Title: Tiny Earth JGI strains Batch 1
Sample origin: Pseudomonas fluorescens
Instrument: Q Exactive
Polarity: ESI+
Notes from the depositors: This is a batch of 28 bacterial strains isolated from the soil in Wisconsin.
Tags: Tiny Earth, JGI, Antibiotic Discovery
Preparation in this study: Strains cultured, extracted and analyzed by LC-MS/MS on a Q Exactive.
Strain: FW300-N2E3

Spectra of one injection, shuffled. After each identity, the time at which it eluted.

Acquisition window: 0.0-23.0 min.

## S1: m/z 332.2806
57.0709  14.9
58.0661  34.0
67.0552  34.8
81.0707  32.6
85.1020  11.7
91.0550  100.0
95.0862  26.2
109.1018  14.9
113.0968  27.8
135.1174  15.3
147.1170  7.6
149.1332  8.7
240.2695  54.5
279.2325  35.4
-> Composition C18H38NO4+; not identified further. Estimated probability 0.97. Retention time: 15.0 min.
Peak assignments: 57.0709: C4H9+ | 67.0552: C5H7+ | 81.0707: C6H9+ | 85.1020: C6H13+ | 91.0550: C7H7+ | 95.0862: C7H11+ | 109.1018: C8H13+ | 113.0968: C7H13O+ | 135.1174: C10H15+ (C8H23NO4 lost) | 147.1170: C11H15+ (C7H23NO4 lost) | 149.1332: C11H17+ (C7H21NO4 lost) | 240.2695: C16H34N+ (C2H4O4 lost) | 279.2325: C18H31O2+ (2 H2O + NH3 lost)

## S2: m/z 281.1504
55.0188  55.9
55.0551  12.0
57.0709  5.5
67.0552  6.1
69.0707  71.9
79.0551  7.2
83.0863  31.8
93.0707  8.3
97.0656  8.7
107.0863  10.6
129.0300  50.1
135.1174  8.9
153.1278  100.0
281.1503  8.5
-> Composition C14H21N2O4+; not identified further. Estimated probability 0.98. Retention time: 14.7 min.
Peak assignments: 55.0188: C3H3O+ | 55.0551: C4H7+ | 57.0709: C4H9+ | 67.0552: C5H7+ | 69.0707: C5H9+ | 79.0551: C6H7+ | 83.0863: C6H11+ (C8H10N2O4 lost) | 93.0707: C7H9+ (C7H12N2O4 lost) | 97.0656: C6H9O+ (C8H12N2O3 lost) | 107.0863: C8H11+ (C6H10N2O4 lost) | 129.0300: C4H5N2O3+ (C10H16O lost) | 135.1174: C10H15+ (C4H6N2O4 lost) | 153.1278: C10H17O+ (C4H4N2O3 lost) | 281.1503: precursor

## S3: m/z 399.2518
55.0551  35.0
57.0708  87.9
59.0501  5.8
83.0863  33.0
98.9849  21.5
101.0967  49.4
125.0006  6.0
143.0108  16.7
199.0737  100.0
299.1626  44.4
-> [M+H]+ of C18H39O7P: Tri(butoxyethyl)phosphate, CCCCOCCOP(=O)(OCCOCCCC)OCCOCCCC. Estimated probability 0.97. Retention time: 15.2 min.
Peak assignments: 55.0551: C4H7+ | 57.0708: C4H9+ (*CCCC) | 59.0501: C3H7O+ | 83.0863: C6H11+ | 98.9849: H4O4P+ | 101.0967: C6H13O+ (*CCOCCCC) | 125.0006: C2H6O4P+ | 143.0108: C2H8O5P+ | 199.0737: C6H16O5P+ | 299.1626: C12H28O6P+ (*OP(=O)(OCCOCCCC)OCCOCCCC)
Structure candidates for C18H39O7P [M+H]+, most likely first: Tri(butoxyethyl)phosphate, CCCCOCCOP(=O)(OCCOCCCC)OCCOCCCC, p=97% | other, p=3%

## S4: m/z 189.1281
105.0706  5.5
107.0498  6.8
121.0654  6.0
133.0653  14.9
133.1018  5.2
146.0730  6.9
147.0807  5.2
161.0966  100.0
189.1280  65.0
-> Composition C13H17O+; not identified further. Estimated probability 1.00. Retention time: 14.5 min.
Peak assignments: 105.0706: C8H9+ (C5H8O lost) | 107.0498: C7H7O+ (C6H10 lost) | 121.0654: C8H9O+ (C5H8 lost) | 133.0653: C9H9O+ (C4H8 lost) | 133.1018: C10H13+ (C3H4O lost) | 147.0807: C10H11O+ (C3H6 lost) | 161.0966: C11H13O+ (C2H4 lost) | 189.1280: precursor

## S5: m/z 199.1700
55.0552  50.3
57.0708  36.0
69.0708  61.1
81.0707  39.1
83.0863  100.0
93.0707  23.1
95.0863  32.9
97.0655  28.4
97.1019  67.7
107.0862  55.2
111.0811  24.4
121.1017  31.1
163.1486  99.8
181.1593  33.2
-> Composition C12H23O2+; not identified further. Estimated probability 1.00. Retention time: 14.5 min.
Peak assignments: 55.0552: C4H7+ (C8H16O2 lost) | 57.0708: C4H9+ (C8H14O2 lost) | 69.0708: C5H9+ (C7H14O2 lost) | 81.0707: C6H9+ (C6H14O2 lost) | 83.0863: C6H11+ (C6H12O2 lost) | 93.0707: C7H9+ (C5H14O2 lost) | 95.0863: C7H11+ (C5H12O2 lost) | 97.0655: C6H9O+ (C6H14O lost) | 97.1019: C7H13+ (C5H10O2 lost) | 107.0862: C8H11+ (C4H12O2 lost) | 111.0811: C7H11O+ (C5H12O lost) | 121.1017: C9H13+ (C3H10O2 lost) | 163.1486: C12H19+ (2 H2O lost) | 181.1593: C12H21O+ (H2O lost)
Structure candidates, most likely first: 5-Dodecanolide, CCCCCCCC1CCCC(=O)O1 as [M+H]+, p=30% | 3-hydroxylauric acid, CCCCCCCCCC(O)CC(=O)O as [M+H-H2O]+, p=3% | other, p=67%

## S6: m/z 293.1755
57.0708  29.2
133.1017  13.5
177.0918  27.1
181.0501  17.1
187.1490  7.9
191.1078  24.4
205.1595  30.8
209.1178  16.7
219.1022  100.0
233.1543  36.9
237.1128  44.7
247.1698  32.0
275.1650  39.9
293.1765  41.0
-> Composition C17H25O4+; not identified further. Estimated probability 0.97. Retention time: 14.7 min.
Peak assignments: 57.0708: C4H9+ | 133.1017: C10H13+ (C7H12O4 lost) | 177.0918: C11H13O2+ (C6H12O2 lost) | 181.0501: C9H9O4+ (C8H16 lost) | 187.1490: C14H19+ (C3H6O4 lost) | 191.1078: C12H15O2+ (C5H10O2 lost) | 205.1595: C14H21O+ (C3H4O3 lost) | 209.1178: C12H17O3+ (C5H8O lost) | 219.1022: C13H15O3+ (C4H10O lost) | 233.1543: C15H21O2+ (C2H4O2 lost) | 237.1128: C13H17O4+ (C4H8 lost) | 247.1698: C16H23O2+ (CH2O2 lost) | 275.1650: C17H23O3+ (H2O lost) | 293.1765: precursor

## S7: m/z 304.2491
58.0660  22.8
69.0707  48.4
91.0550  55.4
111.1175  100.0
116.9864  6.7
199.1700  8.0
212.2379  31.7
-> Composition C16H34NO4+; not identified further. Class: Carboxylic acids and derivatives. Estimated probability 0.99. Retention time: 15.4 min.
Peak assignments: 69.0707: C5H9+ | 91.0550: C7H7+ | 111.1175: C8H15+ (C8H19NO4 lost) | 199.1700: C12H23O2+ (C4H11NO2 lost) | 212.2379: C14H30N+ (C2H4O4 lost)

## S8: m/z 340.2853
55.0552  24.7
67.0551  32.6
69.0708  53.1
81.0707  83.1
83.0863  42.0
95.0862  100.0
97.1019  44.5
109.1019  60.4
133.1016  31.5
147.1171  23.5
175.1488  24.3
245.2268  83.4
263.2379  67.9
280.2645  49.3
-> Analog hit: Nephromopsic acid | CCCCCCCCCCCCCC1OC(=O)C(C)C1C(=O)O | [M+CH3CN+H]+ | delta -27.9949 | -CO. Likely C18H34O3, observed as [M+CH3CN+H]+. The formula is firmer than the structure. Retention time: 14.9 min.
Peak assignments: 55.0552: C4H7+ | 67.0551: C5H7+ | 69.0708: C5H9+ | 81.0707: C6H9+ | 83.0863: C6H11+ | 95.0862: C7H11+ | 97.1019: C7H13+ | 109.1019: C8H13+ | 133.1016: C10H13+ | 147.1171: C11H15+ (C9H23NO3 lost) | 175.1488: C13H19+ (C7H19NO3 lost) | 245.2268: C18H29+ (C2H9NO3 lost) | 263.2379: C18H31O+ (C2H7NO2 lost)

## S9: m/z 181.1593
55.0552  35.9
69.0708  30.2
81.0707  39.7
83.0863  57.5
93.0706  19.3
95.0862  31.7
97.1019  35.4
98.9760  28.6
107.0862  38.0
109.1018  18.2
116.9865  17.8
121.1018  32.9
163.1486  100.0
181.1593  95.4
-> Composition C12H21O+; not identified further. Estimated probability 1.00. Retention time: 14.5 min.
Peak assignments: 55.0552: C4H7+ (C8H14O lost) | 69.0708: C5H9+ (C7H12O lost) | 81.0707: C6H9+ (C6H12O lost) | 83.0863: C6H11+ (C6H10O lost) | 93.0706: C7H9+ (C5H12O lost) | 95.0862: C7H11+ (C5H10O lost) | 97.1019: C7H13+ (C5H8O lost) | 107.0862: C8H11+ (C4H10O lost) | 109.1018: C8H13+ (C4H8O lost) | 121.1018: C9H13+ (C3H8O lost) | 163.1486: C12H19+ (H2O lost) | 181.1593: precursor

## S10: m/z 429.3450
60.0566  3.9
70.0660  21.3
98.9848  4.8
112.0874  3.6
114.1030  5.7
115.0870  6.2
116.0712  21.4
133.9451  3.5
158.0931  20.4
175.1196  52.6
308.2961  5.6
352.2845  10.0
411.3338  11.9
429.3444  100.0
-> Likely formula C22H44N4O4 ([M+H]+, ion C22H45N4O4+). Estimated probability 0.95. Retention time: 14.9 min.
Peak assignments: 70.0660: C4H8N+ | 112.0874: C5H10N3+ | 114.1030: C5H12N3+ | 115.0870: C5H11N2O+ | 116.0712: C5H10NO2+ | 158.0931: C6H12N3O2+ | 175.1196: C6H15N4O2+ | 308.2961: C20H38NO+ (C2H7N3O3 lost) | 352.2845: C19H36N4O2+• | 411.3338: C22H43N4O3+ (H2O lost) | 429.3444: precursor
Structure candidates for C22H44N4O4 [M+H]+, most likely first: 3-hydroxyhexadecanoyl arginine, CCCCCCCCCCCCCC(O)CC(=O)NC(CCCNC(=N)N)C(=O)O (in silico), p=12% | other, p=88%

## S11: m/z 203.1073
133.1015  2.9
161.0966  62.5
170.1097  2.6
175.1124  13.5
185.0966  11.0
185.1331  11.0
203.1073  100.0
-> Composition C13H15O2+; not identified further. Estimated probability 1.00. Retention time: 14.7 min.
Peak assignments: 133.1015: C10H13+ (C3H2O2 lost) | 161.0966: C11H13O+ (C2H2O lost) | 175.1124: C12H15O+ (CO lost) | 185.0966: C13H13O+ (H2O lost) | 203.1073: precursor

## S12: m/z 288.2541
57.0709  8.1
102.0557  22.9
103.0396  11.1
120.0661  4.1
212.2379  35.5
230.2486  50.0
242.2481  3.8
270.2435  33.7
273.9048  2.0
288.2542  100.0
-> Likely formula C16H33NO3 ([M+H]+, ion C16H34NO3+). Estimated probability 0.97. Retention time: 15.4 min.
Peak assignments: 57.0709: C4H9+ | 102.0557: C4H8NO2+ (C12H26O lost) | 103.0396: C4H7O3+ (C12H27N lost) | 120.0661: C4H10NO3+ (C12H24 lost) | 212.2379: C14H30N+ (C2H4O3 lost) | 230.2486: C14H32NO+ (C2H2O2 lost) | 242.2481: C15H32NO+ (CH2O2 lost) | 270.2435: C16H32NO2+ (H2O lost) | 288.2542: precursor

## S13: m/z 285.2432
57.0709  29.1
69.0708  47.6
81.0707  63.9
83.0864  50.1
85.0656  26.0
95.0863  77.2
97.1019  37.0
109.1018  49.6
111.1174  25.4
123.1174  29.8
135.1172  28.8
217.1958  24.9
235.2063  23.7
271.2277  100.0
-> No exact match. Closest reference: Methyl 12-hydroxyoctadecanoate, CCCCCCC(O)CCCCCCCCCCC(=O)OC ([M+H]+ 315.2894), shifted by -30.0470 (-C2H6). So [M+H]+ of C17H32O3. The formula is firmer than the structure. Retention time: 15.1 min.
Peak assignments: 57.0709: C4H9+ | 69.0708: C5H9+ | 81.0707: C6H9+ | 83.0864: C6H11+ | 85.0656: C5H9O+ | 95.0863: C7H11+ (C10H22O3 lost) | 97.1019: C7H13+ (C10H20O3 lost) | 109.1018: C8H13+ (C9H20O3 lost) | 111.1174: C8H15+ (C9H18O3 lost) | 123.1174: C9H15+ (C8H18O3 lost) | 135.1172: C10H15+ (C7H18O3 lost) | 217.1958: C16H25+ (CH8O3 lost) | 235.2063: C16H27O+ (CH6O2 lost)

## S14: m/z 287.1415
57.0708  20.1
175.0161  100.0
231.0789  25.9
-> Likely formula C14H23O4P ([M+H]+, ion C14H24O4P+). Estimated probability 0.99. Retention time: 14.9 min.
Peak assignments: 57.0708: C4H9+ | 175.0161: C6H8O4P+ (C8H16 lost) | 231.0789: C10H16O4P+ (C4H8 lost)
Structure candidates for C14H23O4P [M+H]+, most likely first: (2,4-ditert-butylphenyl) dihydrogen phosphate, CC(C)(C)c1ccc(OP(=O)(O)O)c(C(C)(C)C)c1, p=30% | (3,5-ditert-butylphenyl) dihydrogen phosphate, CC(C)(C)c1cc(OP(=O)(O)O)cc(C(C)(C)C)c1, p=20% | other, p=50%

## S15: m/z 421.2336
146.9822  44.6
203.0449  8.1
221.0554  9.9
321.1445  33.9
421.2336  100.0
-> Likely formula C18H39O7P ([M+Na]+, ion C18H39NaO7P+). Estimated probability 1.00. Retention time: 15.2 min.
Peak assignments: 146.9822: C2H5NaO4P+ | 203.0449: C6H13NaO4P+ | 221.0554: C6H15NaO5P+ | 321.1445: C12H27NaO6P+ (C6H12O lost) | 421.2336: precursor
Structure candidates for C18H39O7P [M+Na]+, most likely first: Tri(butoxyethyl)phosphate, CCCCOCCOP(=O)(OCCOCCCC)OCCOCCCC, p=17% | other, p=83%

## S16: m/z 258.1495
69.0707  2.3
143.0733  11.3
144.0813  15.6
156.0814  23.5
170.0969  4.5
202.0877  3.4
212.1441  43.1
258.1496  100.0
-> Likely formula C16H19NO2 ([M+H]+, ion C16H20NO2+). Class: Carboxylic acids and derivatives. Estimated probability 0.99. Retention time: 14.4 min.
Peak assignments: 69.0707: C5H9+ (C11H11NO2 lost) | 143.0733: C10H9N+• | 144.0813: C10H10N+ (C6H10O2 lost) | 156.0814: C11H10N+ (C5H10O2 lost) | 170.0969: C12H12N+ (C4H8O2 lost) | 202.0877: C12H12NO2+ (C4H8 lost) | 212.1441: C15H18N+ (CH2O2 lost) | 258.1496: precursor
Structure candidates for C16H19NO2 [M+H]+, most likely first: 4-methyl-2-(naphthalen-2-ylamino)pentanoic acid, CC(C)CC(Nc1ccc2ccccc2c1)C(=O)O, p=16% | other, p=84%

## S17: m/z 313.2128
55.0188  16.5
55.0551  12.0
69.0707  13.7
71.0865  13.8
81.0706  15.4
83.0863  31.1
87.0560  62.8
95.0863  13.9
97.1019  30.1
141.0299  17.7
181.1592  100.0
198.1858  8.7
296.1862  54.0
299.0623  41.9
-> Composition C16H29N2O4+; not identified further. Estimated probability 1.00. Retention time: 14.3 min.
Peak assignments: 55.0188: C3H3O+ | 55.0551: C4H7+ | 69.0707: C5H9+ | 71.0865: C5H11+ | 81.0706: C6H9+ | 83.0863: C6H11+ | 87.0560: C3H7N2O+ | 95.0863: C7H11+ | 97.1019: C7H13+ | 141.0299: C5H5N2O3+ (C11H24O lost) | 181.1592: C12H21O+ (C4H8N2O3 lost) | 198.1858: C12H24NO+ (C4H5NO3 lost) | 296.1862: C16H26NO4+ (NH3 lost)

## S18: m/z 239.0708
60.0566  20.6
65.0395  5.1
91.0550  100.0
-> Composition C15H11O3+; not identified further. Estimated probability 0.97. Retention time: 14.9 min.
Peak assignments: 65.0395: C5H5+ (C10H6O3 lost) | 91.0550: C7H7+ (C8H4O3 lost)
Structure candidates for C15H12O4 [M+H-H2O]+, most likely first: Monobenzyl phthalate, O=C(O)c1ccccc1C(=O)OCc1ccccc1, p=30% | other, p=70%

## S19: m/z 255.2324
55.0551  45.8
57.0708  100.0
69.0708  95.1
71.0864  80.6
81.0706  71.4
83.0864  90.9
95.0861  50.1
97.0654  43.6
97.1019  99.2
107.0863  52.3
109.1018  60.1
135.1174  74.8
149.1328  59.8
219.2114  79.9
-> Composition C16H31O2+; not identified further. Class: Fatty Acyls. Estimated probability 1.00. Retention time: 15.4 min.
Peak assignments: 55.0551: C4H7+ | 57.0708: C4H9+ (C12H22O2 lost) | 69.0708: C5H9+ (C11H22O2 lost) | 71.0864: C5H11+ (C11H20O2 lost) | 81.0706: C6H9+ (C10H22O2 lost) | 83.0864: C6H11+ (C10H20O2 lost) | 95.0861: C7H11+ (C9H20O2 lost) | 97.0654: C6H9O+ (C10H22O lost) | 97.1019: C7H13+ (C9H18O2 lost) | 107.0863: C8H11+ (C8H20O2 lost) | 109.1018: C8H13+ (C8H18O2 lost) | 135.1174: C10H15+ (C6H16O2 lost) | 219.2114: C16H27+ (2 H2O lost)

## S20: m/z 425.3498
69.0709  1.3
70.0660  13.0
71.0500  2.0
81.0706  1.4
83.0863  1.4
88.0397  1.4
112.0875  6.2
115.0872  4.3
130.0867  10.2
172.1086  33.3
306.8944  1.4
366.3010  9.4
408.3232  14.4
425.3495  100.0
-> Likely formula C23H44N4O3 ([M+H]+, ion C23H45N4O3+). Class: Carboxylic acids and derivatives. Estimated probability 0.94. Retention time: 15.2 min.
Peak assignments: 69.0709: C5H9+ | 70.0660: C4H8N+ | 71.0500: C4H7O+ | 81.0706: C6H9+ | 83.0863: C6H11+ | 88.0397: C3H6NO2+ | 112.0875: C5H10N3+ | 115.0872: C5H11N2O+ | 130.0867: C6H12NO2+ | 172.1086: C7H14N3O2+ | 366.3010: C22H40NO3+ (CH5N3 lost) | 408.3232: C23H42N3O3+ (NH3 lost) | 425.3495: precursor

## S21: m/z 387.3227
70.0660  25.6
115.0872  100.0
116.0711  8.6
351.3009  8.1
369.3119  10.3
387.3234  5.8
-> Tentative: 3-hydroxyhexadecanoyl ornithine (C21H42N2O4, [M+H]+), CCCCCCCCCCCCCC(O)CC(=O)NC(CCCN)C(=O)O, or a close isomer. Could also be (3-hydroxypentadecanoyl)lysine. Retention time: 15.4 min.
Peak assignments: 70.0660: C4H8N+ | 115.0872: C5H11N2O+ | 116.0711: C5H10NO2+ | 351.3009: C21H39N2O2+ (2 H2O lost) | 369.3119: C21H41N2O3+ (H2O lost) | 387.3234: precursor

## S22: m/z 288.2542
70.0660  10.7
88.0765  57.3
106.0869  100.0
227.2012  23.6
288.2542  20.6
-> Neutral formula C16H33NO3 ([M+H]+); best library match Lauryl diethanolamide, SMILES CCCCCCCCCCCC(=O)N(CCO)CCO. Chain isomers are possible. Retention time: 14.8 min.
Peak assignments: 70.0660: C4H8N+ | 88.0765: C4H10NO+ | 106.0869: C4H12NO2+ (C12H22O lost) | 227.2012: C14H27O2+ (C2H7NO lost) | 288.2542: precursor

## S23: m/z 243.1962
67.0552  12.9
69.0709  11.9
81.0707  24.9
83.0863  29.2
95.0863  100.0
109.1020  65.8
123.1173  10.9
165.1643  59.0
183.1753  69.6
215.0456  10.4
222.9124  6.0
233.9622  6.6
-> Composition C14H27O3+; not identified further. Estimated probability 1.00. Retention time: 15.0 min.
Peak assignments: 67.0552: C5H7+ (C9H20O3 lost) | 69.0709: C5H9+ (C9H18O3 lost) | 81.0707: C6H9+ (C8H18O3 lost) | 83.0863: C6H11+ (C8H16O3 lost) | 95.0863: C7H11+ (C7H16O3 lost) | 109.1020: C8H13+ (C6H14O3 lost) | 123.1173: C9H15+ (C5H12O3 lost) | 165.1643: C12H21+ (C2H6O3 lost) | 183.1753: C12H23O+ (C2H4O2 lost)
Structure candidates for C14H26O3 [M+H]+, most likely first: [(Z)-12-hydroxydodec-9-enyl] acetate, CC(=O)OCCCCCCCCC=CCCO, p=15% | other, p=85%

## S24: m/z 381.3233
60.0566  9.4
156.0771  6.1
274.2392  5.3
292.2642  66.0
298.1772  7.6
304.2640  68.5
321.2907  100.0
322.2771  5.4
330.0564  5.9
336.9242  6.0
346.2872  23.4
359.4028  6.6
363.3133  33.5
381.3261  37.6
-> Best ion formula, uncertain: C21H41N4O2+. Estimated probability 0.87. Retention time: 14.7 min.
Peak assignments: 156.0771: C6H10N3O2+ | 292.2642: C19H34NO+ (C2H7N3O lost) | 304.2640: C20H34NO+ (CH7N3O lost) | 321.2907: C20H37N2O+ (CH4N2O lost) | 346.2872: C21H36N3O+ (H2O + NH3 lost) | 363.3133: C21H39N4O+ (H2O lost) | 381.3261: precursor
